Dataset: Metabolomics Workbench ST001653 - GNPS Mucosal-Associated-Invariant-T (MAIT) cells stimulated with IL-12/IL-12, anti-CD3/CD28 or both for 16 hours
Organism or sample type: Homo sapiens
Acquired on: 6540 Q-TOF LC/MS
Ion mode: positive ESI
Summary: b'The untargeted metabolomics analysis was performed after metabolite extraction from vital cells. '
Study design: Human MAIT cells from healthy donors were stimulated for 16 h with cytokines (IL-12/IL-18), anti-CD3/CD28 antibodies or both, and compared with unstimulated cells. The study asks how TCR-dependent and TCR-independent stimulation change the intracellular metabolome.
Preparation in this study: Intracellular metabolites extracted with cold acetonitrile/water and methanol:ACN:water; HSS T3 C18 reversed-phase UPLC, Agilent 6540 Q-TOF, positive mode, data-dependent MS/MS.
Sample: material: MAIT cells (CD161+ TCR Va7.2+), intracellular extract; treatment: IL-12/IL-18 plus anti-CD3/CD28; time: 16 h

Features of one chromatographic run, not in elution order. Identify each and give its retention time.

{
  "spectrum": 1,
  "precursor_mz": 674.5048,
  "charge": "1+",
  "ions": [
  {"Mz": 71.085, "int": 47, "assignment": "C5H11+"},
  {"Mz": 85.101, "int": 36, "assignment": "C6H13+"},
  {"Mz": 87.044, "int": 13, "assignment": "C4H7O2+"},
  {"Mz": 89.059, "int": 87, "assignment": "C4H9O2+"},
  {"Mz": 97.101, "int": 9, "assignment": "C7H13+"},
  {"Mz": 131.073, "int": 11},
  {"Mz": 133.085, "int": 80, "assignment": "C6H13O3+"},
  {"Mz": 177.112, "int": 36, "assignment": "C8H17O4+"},
  {"Mz": 221.138, "int": 13, "assignment": "C10H21O5+"},
  {"Mz": 227.201, "int": 15, "assignment": "C14H27O2+"},
  {"Mz": 243.230, "int": 10},
  {"Mz": 265.164, "int": 12, "assignment": "C12H25O6+"},
  {"Mz": 287.258, "int": 20, "assignment": "C17H35O3+"},
  {"Mz": 503.306, "int": 14, "assignment": "C22H47O12+"},
  {"Mz": 652.396, "int": 10},
  {"Mz": 657.475, "int": 51, "assignment": "C33H69O12+ (loss of NH3)"},
  {"Mz": 658.479, "int": 17},
  {"Mz": 674.505, "int": 100, "assignment": "C33H72NO12+ (precursor)"}
]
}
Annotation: C33H72NO12+; most likely C33H68O12 as [M+NH4]+. No structure assigned. Estimated probability 0.93. Observed at 1214 s.
Ranked candidates for C33H68O12 [M+NH4]+: 0.39 CCCCCCCCCCCOCCOCCOCCOCCOCCOCCOCCOCCOCCOCCOCCO; 0.61 other

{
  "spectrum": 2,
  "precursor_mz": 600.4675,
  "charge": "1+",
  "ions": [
  {"Mz": 71.085, "int": 19, "assignment": "C5H11+"},
  {"Mz": 85.104, "int": 8},
  {"Mz": 89.060, "int": 100, "assignment": "C4H9O2+"},
  {"Mz": 111.116, "int": 7, "assignment": "C8H15+"},
  {"Mz": 113.133, "int": 7, "assignment": "C8H17+"},
  {"Mz": 131.069, "int": 5, "assignment": "C6H11O3+"},
  {"Mz": 133.086, "int": 59, "assignment": "C6H13O3+"},
  {"Mz": 169.196, "int": 5, "assignment": "C12H25+"},
  {"Mz": 175.093, "int": 5},
  {"Mz": 177.113, "int": 19, "assignment": "C8H17O4+"},
  {"Mz": 221.139, "int": 9, "assignment": "C10H21O5+"},
  {"Mz": 257.247, "int": 14, "assignment": "C16H33O2+"},
  {"Mz": 301.275, "int": 11, "assignment": "C21H35N+•"},
  {"Mz": 415.253, "int": 9, "assignment": "C18H39O10+"},
  {"Mz": 583.441, "int": 30, "assignment": "C30H63O10+ (loss of NH3)"},
  {"Mz": 584.445, "int": 7},
  {"Mz": 585.598, "int": 7},
  {"Mz": 600.470, "int": 21, "assignment": "C30H66NO10+ (precursor)"}
]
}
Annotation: Formula C30H62O10, ion [M+NH4]+. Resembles Polidocanol (CCCCCCCCCCCCOCCOCCOCCOCCOCCOCCOCCOCCOCCO) but not peak for peak; possibly an isomer. Chain isomers are possible. (Organooxygen compounds). Observed at 1255 s.

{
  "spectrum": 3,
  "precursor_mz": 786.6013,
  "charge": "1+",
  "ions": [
  {"Mz": 73.028, "int": 15, "assignment": "C3H5O2+"},
  {"Mz": 89.059, "int": 21},
  {"Mz": 113.059, "int": 11},
  {"Mz": 133.086, "int": 7},
  {"Mz": 184.073, "int": 100, "assignment": "C5H15NO4P+"},
  {"Mz": 247.151, "int": 10},
  {"Mz": 320.213, "int": 11},
  {"Mz": 491.671, "int": 17},
  {"Mz": 710.444, "int": 8},
  {"Mz": 752.430, "int": 11},
  {"Mz": 752.479, "int": 23},
  {"Mz": 753.471, "int": 7},
  {"Mz": 753.984, "int": 15},
  {"Mz": 763.800, "int": 27},
  {"Mz": 764.133, "int": 9},
  {"Mz": 764.800, "int": 9},
  {"Mz": 768.886, "int": 9},
  {"Mz": 786.604, "int": 56, "assignment": "C44H85NO8P+ (precursor)"}
]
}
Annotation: Fragments are those of a phosphatidylcholine. Mass fits PC 36:2, C44H84NO8P, as [M+H]+. Observed at 1249 s.

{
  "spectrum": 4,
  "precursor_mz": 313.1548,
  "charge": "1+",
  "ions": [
  {"Mz": 65.037, "int": 27},
  {"Mz": 91.052, "int": 17},
  {"Mz": 94.064, "int": 25, "assignment": "C6H8N+"},
  {"Mz": 109.052, "int": 34, "assignment": "C6H7NO+•"},
  {"Mz": 110.060, "int": 18, "assignment": "C6H8NO+"},
  {"Mz": 120.044, "int": 9, "assignment": "C7H6NO+"},
  {"Mz": 120.082, "int": 15},
  {"Mz": 121.084, "int": 9},
  {"Mz": 122.096, "int": 99, "assignment": "C8H12N+"},
  {"Mz": 130.065, "int": 71, "assignment": "C9H8N+"},
  {"Mz": 131.069, "int": 12},
  {"Mz": 132.079, "int": 10},
  {"Mz": 136.039, "int": 100, "assignment": "C7H6NO2+"},
  {"Mz": 138.091, "int": 45, "assignment": "C8H12NO+"},
  {"Mz": 148.074, "int": 63},
  {"Mz": 149.020, "int": 14},
  {"Mz": 149.078, "int": 11},
  {"Mz": 254.249, "int": 10}
]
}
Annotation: C18H20N2O3, [M+H]+: Hostavin VSU P or an isomer (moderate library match). CCOc1ccccc1NC(=O)C(=O)Nc1ccccc1CC. Observed at 1178 s.

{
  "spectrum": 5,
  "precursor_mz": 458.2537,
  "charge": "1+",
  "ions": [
  {"Mz": 69.032, "int": 7},
  {"Mz": 108.087, "int": 6},
  {"Mz": 119.086, "int": 100, "assignment": "C9H11+"},
  {"Mz": 120.088, "int": 6},
  {"Mz": 129.056, "int": 6},
  {"Mz": 135.081, "int": 11, "assignment": "C9H11O+"},
  {"Mz": 161.090, "int": 4},
  {"Mz": 202.099, "int": 6},
  {"Mz": 203.103, "int": 5},
  {"Mz": 411.229, "int": 5}
]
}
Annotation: Formula only (level 4): C25H33N5O2, [M+Na]+. Observed at 1086 s.

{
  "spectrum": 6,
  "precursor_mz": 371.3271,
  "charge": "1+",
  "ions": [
  {"Mz": 71.086, "int": 10, "assignment": "C5H11+"},
  {"Mz": 83.085, "int": 5, "assignment": "C6H11+"},
  {"Mz": 90.975, "int": 11},
  {"Mz": 126.064, "int": 4},
  {"Mz": 268.263, "int": 100, "assignment": "C17H34NO+"},
  {"Mz": 269.265, "int": 17},
  {"Mz": 338.233, "int": 5}
]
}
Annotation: Composition C21H43N2O3+; not identified further. Estimated probability 0.99. Observed at 1138 s.

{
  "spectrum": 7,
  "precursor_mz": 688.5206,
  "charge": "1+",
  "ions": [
  {"Mz": 71.086, "int": 14, "assignment": "C5H11+"},
  {"Mz": 73.065, "int": 18, "assignment": "C4H9O+"},
  {"Mz": 85.101, "int": 14, "assignment": "C6H13+"},
  {"Mz": 87.044, "int": 7, "assignment": "C4H7O2+"},
  {"Mz": 89.060, "int": 66, "assignment": "C4H9O2+"},
  {"Mz": 117.090, "int": 15, "assignment": "C6H13O2+"},
  {"Mz": 133.086, "int": 56, "assignment": "C6H13O3+"},
  {"Mz": 134.088, "int": 7},
  {"Mz": 161.119, "int": 8},
  {"Mz": 177.113, "int": 43, "assignment": "C8H17O4+"},
  {"Mz": 221.139, "int": 8, "assignment": "C10H21O5+"},
  {"Mz": 257.247, "int": 32, "assignment": "C16H33O2+"},
  {"Mz": 301.274, "int": 24, "assignment": "C18H37O3+"},
  {"Mz": 666.079, "int": 8},
  {"Mz": 666.414, "int": 11},
  {"Mz": 671.493, "int": 35, "assignment": "C34H71O12+ (loss of NH3)"},
  {"Mz": 672.496, "int": 13},
  {"Mz": 688.521, "int": 100, "assignment": "C34H74NO12+ (precursor)"}
]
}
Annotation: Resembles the [M+NH4]+ spectrum of Polidocanol (CCCCCCCCCCCCOCCOCCOCCOCCOCCOCCOCCOCCOCCO, m/z 600.4681); the precursor differs by +C4H8O2. Likely C34H70O12, observed as [M+NH4]+. The formula is firmer than the structure. Observed at 1258 s.

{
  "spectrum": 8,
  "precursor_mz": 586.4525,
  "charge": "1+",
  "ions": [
  {"Mz": 71.086, "int": 41, "assignment": "C5H11+"},
  {"Mz": 85.101, "int": 44, "assignment": "C6H13+"},
  {"Mz": 87.044, "int": 14, "assignment": "C4H7O2+"},
  {"Mz": 89.060, "int": 100, "assignment": "C4H9O2+"},
  {"Mz": 90.064, "int": 12},
  {"Mz": 97.101, "int": 15, "assignment": "C7H13+"},
  {"Mz": 99.117, "int": 33, "assignment": "C7H15+"},
  {"Mz": 133.086, "int": 91, "assignment": "C6H13O3+"},
  {"Mz": 177.112, "int": 88, "assignment": "C8H17O4+"},
  {"Mz": 227.202, "int": 12},
  {"Mz": 287.258, "int": 34, "assignment": "C17H35O3+"},
  {"Mz": 415.255, "int": 42, "assignment": "C18H39O10+"},
  {"Mz": 564.003, "int": 10},
  {"Mz": 564.343, "int": 17},
  {"Mz": 569.426, "int": 59, "assignment": "C29H61O10+ (loss of NH3)"},
  {"Mz": 570.428, "int": 24},
  {"Mz": 571.428, "int": 12},
  {"Mz": 586.456, "int": 45, "assignment": "C29H64NO10+ (precursor)"}
]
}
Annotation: Composition C29H64NO10+; not identified further. Class: Organooxygen compounds. Estimated probability 0.96. Observed at 1212 s.

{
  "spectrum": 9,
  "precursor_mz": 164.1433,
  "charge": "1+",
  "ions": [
  {"Mz": 84.961, "int": 58},
  {"Mz": 85.063, "int": 13},
  {"Mz": 107.073, "int": 64, "assignment": "C7H9N+•"},
  {"Mz": 120.082, "int": 30, "assignment": "C8H10N+ (loss of C3H8)"},
  {"Mz": 121.086, "int": 41},
  {"Mz": 148.112, "int": 57, "assignment": "C10H14N+ (loss of CH4)"},
  {"Mz": 148.137, "int": 10},
  {"Mz": 149.119, "int": 100, "assignment": "C10H15N+•"},
  {"Mz": 164.141, "int": 5}
]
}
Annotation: C11H18N+; most likely C11H17N as [M+H]+. No structure assigned. Estimated probability 0.95. Observed at 1293 s.
Ranked candidates for C11H17N [M+H]+: 0.26 N,N-dimethyl-4-propan-2-ylaniline, CC(C)c1ccc(N(C)C)cc1; 0.06 N,N-dimethyl-4-propylaniline, CCCc1ccc(N(C)C)cc1; 0.03 4-butyl-3,5-dimethylpyridine, CCCCc1c(C)cncc1C; 0.65 other

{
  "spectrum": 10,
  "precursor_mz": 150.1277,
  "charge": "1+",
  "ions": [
  {"Mz": 66.019, "int": 42},
  {"Mz": 77.035, "int": 10},
  {"Mz": 78.089, "int": 17},
  {"Mz": 121.089, "int": 70, "assignment": "C8H11N+•"},
  {"Mz": 150.126, "int": 100, "assignment": "C10H16N+ (precursor)"}
]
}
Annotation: Composition C10H16N+; not identified further. Estimated probability 0.97. Observed at 1309 s.

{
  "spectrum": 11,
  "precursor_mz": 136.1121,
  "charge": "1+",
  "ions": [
  {"Mz": 65.039, "int": 17, "assignment": "C5H5+ (loss of C4H9N)"},
  {"Mz": 65.069, "int": 1},
  {"Mz": 68.050, "int": 13, "assignment": "C4H6N+ (loss of C5H8)"},
  {"Mz": 80.061, "int": 7},
  {"Mz": 82.050, "int": 2},
  {"Mz": 94.052, "int": 9},
  {"Mz": 94.899, "int": 7},
  {"Mz": 95.898, "int": 6},
  {"Mz": 120.079, "int": 9},
  {"Mz": 121.089, "int": 23, "assignment": "C8H11N+•"},
  {"Mz": 122.085, "int": 4},
  {"Mz": 136.113, "int": 100, "assignment": "C9H14N+ (precursor)"}
]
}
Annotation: Composition C9H14N+; not identified further. Estimated probability 0.90. Observed at 1266 s.

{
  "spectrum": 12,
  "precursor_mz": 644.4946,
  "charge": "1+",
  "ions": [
  {"Mz": 71.085, "int": 23, "assignment": "C5H11+"},
  {"Mz": 73.064, "int": 9, "assignment": "C4H9O+"},
  {"Mz": 85.100, "int": 11, "assignment": "C6H13+"},
  {"Mz": 87.043, "int": 5, "assignment": "C4H7O2+"},
  {"Mz": 89.060, "int": 100, "assignment": "C4H9O2+"},
  {"Mz": 117.092, "int": 9, "assignment": "C6H13O2+"},
  {"Mz": 133.085, "int": 64, "assignment": "C6H13O3+"},
  {"Mz": 177.112, "int": 37, "assignment": "C8H17O4+"},
  {"Mz": 221.139, "int": 18, "assignment": "C10H21O5+"},
  {"Mz": 257.248, "int": 14, "assignment": "C16H33O2+"},
  {"Mz": 265.164, "int": 7, "assignment": "C12H25O6+"},
  {"Mz": 301.271, "int": 15},
  {"Mz": 459.282, "int": 7, "assignment": "C20H43O11+"},
  {"Mz": 622.388, "int": 8},
  {"Mz": 627.467, "int": 40, "assignment": "C32H67O11+ (loss of NH3)"},
  {"Mz": 628.470, "int": 18},
  {"Mz": 629.476, "int": 6},
  {"Mz": 644.495, "int": 60, "assignment": "C32H70NO11+ (precursor)"}
]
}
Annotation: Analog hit: Polidocanol | CCCCCCCCCCCCOCCOCCOCCOCCOCCOCCOCCOCCOCCO | [M+NH4]+ | delta +44.0262 | +C2H4O. So [M+NH4]+ of C32H66O11. The link is tentative. Observed at 1258 s.

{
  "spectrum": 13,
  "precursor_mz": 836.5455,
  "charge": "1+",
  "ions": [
  {"Mz": 82.946, "int": 14},
  {"Mz": 85.101, "int": 22, "assignment": "C6H13+"},
  {"Mz": 158.069, "int": 7},
  {"Mz": 563.748, "int": 22},
  {"Mz": 584.891, "int": 13},
  {"Mz": 651.532, "int": 100},
  {"Mz": 652.537, "int": 38},
  {"Mz": 654.562, "int": 11},
  {"Mz": 656.738, "int": 17},
  {"Mz": 686.679, "int": 17},
  {"Mz": 701.503, "int": 13},
  {"Mz": 702.615, "int": 12},
  {"Mz": 708.729, "int": 19},
  {"Mz": 720.264, "int": 8},
  {"Mz": 725.624, "int": 8},
  {"Mz": 780.488, "int": 11},
  {"Mz": 792.492, "int": 14, "assignment": "C44H73O10P+•"},
  {"Mz": 792.816, "int": 8}
]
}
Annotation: [M+H]+ of PS 40:6, C46H78NO10P (rule-based lipid annotation). Observed at 1380 s.

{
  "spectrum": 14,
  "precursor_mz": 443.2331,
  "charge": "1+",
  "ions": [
  {"Mz": 90.978, "int": 1},
  {"Mz": 111.047, "int": 1},
  {"Mz": 119.085, "int": 3, "assignment": "C9H11+"},
  {"Mz": 129.054, "int": 1, "assignment": "C6H9O3+"},
  {"Mz": 135.079, "int": 1, "assignment": "C9H11O+"},
  {"Mz": 215.129, "int": 1},
  {"Mz": 319.130, "int": 1},
  {"Mz": 355.104, "int": 1},
  {"Mz": 385.218, "int": 1, "assignment": "C27H29O2+ (loss of CH2N2O)"},
  {"Mz": 387.240, "int": 1},
  {"Mz": 399.169, "int": 5, "assignment": "C25H23N2O3+ (loss of C3H8)"},
  {"Mz": 413.183, "int": 1},
  {"Mz": 443.233, "int": 100, "assignment": "C28H31N2O3+ (precursor)"}
]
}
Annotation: Composition C28H31N2O3+; not identified further. Estimated probability 1.00. Observed at 1080 s.

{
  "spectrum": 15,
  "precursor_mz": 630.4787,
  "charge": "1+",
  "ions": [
  {"Mz": 71.086, "int": 25, "assignment": "C5H11+"},
  {"Mz": 73.064, "int": 19, "assignment": "C4H9O+"},
  {"Mz": 85.101, "int": 44, "assignment": "C6H13+"},
  {"Mz": 89.060, "int": 78, "assignment": "C4H9O2+"},
  {"Mz": 99.116, "int": 14, "assignment": "C7H15+"},
  {"Mz": 133.086, "int": 100, "assignment": "C6H13O3+"},
  {"Mz": 155.179, "int": 23, "assignment": "C11H23+"},
  {"Mz": 177.112, "int": 45, "assignment": "C8H17O4+"},
  {"Mz": 243.231, "int": 19, "assignment": "C15H31O2+"},
  {"Mz": 265.162, "int": 12},
  {"Mz": 287.258, "int": 17, "assignment": "C17H35O3+"},
  {"Mz": 288.261, "int": 17},
  {"Mz": 459.280, "int": 14, "assignment": "C20H43O11+"},
  {"Mz": 597.606, "int": 14},
  {"Mz": 608.376, "int": 12},
  {"Mz": 613.453, "int": 62, "assignment": "C31H65O11+ (loss of NH3)"},
  {"Mz": 614.455, "int": 14},
  {"Mz": 630.480, "int": 80, "assignment": "C31H68NO11+ (precursor)"}
]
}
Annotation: C31H68NO11+; most likely C31H64O11 as [M+NH4]+. No structure assigned. Class: Organooxygen compounds. Estimated probability 0.91. Observed at 1214 s.
Ranked candidates for C31H64O11 [M+NH4]+: 0.48 CCCCCCCCCCCOCCOCCOCCOCCOCCOCCOCCOCCOCCOCCO; 0.52 other

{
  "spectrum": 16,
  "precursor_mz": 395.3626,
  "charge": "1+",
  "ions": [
  {"Mz": 83.086, "int": 5, "assignment": "C6H11+"},
  {"Mz": 97.102, "int": 5, "assignment": "C7H13+"},
  {"Mz": 163.149, "int": 5, "assignment": "C12H19+"},
  {"Mz": 197.201, "int": 61, "assignment": "C12H25N2+"},
  {"Mz": 198.204, "int": 6},
  {"Mz": 377.352, "int": 81, "assignment": "C24H45N2O+ (loss of H2O)"},
  {"Mz": 378.355, "int": 16},
  {"Mz": 395.364, "int": 100, "assignment": "C24H47N2O2+ (precursor)"}
]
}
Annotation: Composition C24H47N2O2+; not identified further. Estimated probability 0.99. Observed at 1124 s.
